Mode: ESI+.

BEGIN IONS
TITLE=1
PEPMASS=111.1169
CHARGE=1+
52.979 304
55.055 999 C4H7+ (loss of C4H8)
58.065 318
69.070 631 C5H9+ (loss of C3H6)
81.070 408 C6H9+ (loss of C2H6)
93.070 443
97.971 420
END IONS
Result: Composition C8H15+; not identified further. RT 364 s. Energy setting: 35.

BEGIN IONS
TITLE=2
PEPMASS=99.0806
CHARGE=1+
52.017 280
53.039 270 C4H5+ (loss of C2H6O)
55.055 394 C4H7+ (loss of C2H4O)
63.912 282
70.055 253
79.055 561
81.070 999 C6H9+ (loss of H2O)
99.081 414 C6H11O+ precursor
END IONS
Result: Composition C6H11O+; not identified further. May be an in-source fragment. RT 366 s. Energy setting: 35.

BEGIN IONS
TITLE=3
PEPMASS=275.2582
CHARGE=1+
57.070 286 C4H9+
59.050 999 C3H7O+
69.070 64 C5H9+
71.086 611 C5H11+
83.086 38
85.102 489 C6H13+
117.091 56 C6H13O2+
END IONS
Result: C16H35O3+; most likely C16H34O3 as [M+H]+. No structure assigned. RT 366 s. Energy setting: 35.
Possible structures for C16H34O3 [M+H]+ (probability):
  1-(1-decoxypropan-2-yloxy)propan-2-ol, CCCCCCCCCCOCC(C)OCC(C)O, p=0.11
  CC(C)CCCC(C)CCOCC(C)OCC(C)O (in silico), p=0.08
  not listed, p=0.81

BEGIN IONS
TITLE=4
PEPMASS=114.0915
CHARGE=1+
55.054 56 C4H7+ (loss of C2H5NO)
67.055 27 C5H7+ (loss of CH5NO)
68.050 21 C4H6N+ (loss of C2H6O)
69.070 106 C5H9+ (loss of CH3NO)
72.081 19 C4H10N+ (loss of C2H2O)
79.055 146 C6H7+ (loss of H2O + NH3)
84.118 15
96.081 87 C6H10N+ (loss of H2O)
97.065 15 C6H9O+ (loss of NH3)
114.092 999 C6H12NO+ precursor
END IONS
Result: Composition C6H12NO+; not identified further. RT 366 s. Energy setting: 35.

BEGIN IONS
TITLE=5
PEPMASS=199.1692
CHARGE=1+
55.055 175 C4H7+
57.070 49 C4H9+
67.055 45 C5H7+
69.070 999 C5H9+
71.049 28
74.097 84
83.086 66 C6H11+
106.964 25
111.117 330 C8H15+ (loss of C4H8O2)
184.969 25
END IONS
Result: Composition C12H23O2+; not identified further. RT 367 s. Energy setting: 35.

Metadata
Organism: Vibrio cholerae
Instrument: Thermo Fusion Orbitrap
Material: bacterial cells
Strain: N16961 background
Method: rp pos
Sample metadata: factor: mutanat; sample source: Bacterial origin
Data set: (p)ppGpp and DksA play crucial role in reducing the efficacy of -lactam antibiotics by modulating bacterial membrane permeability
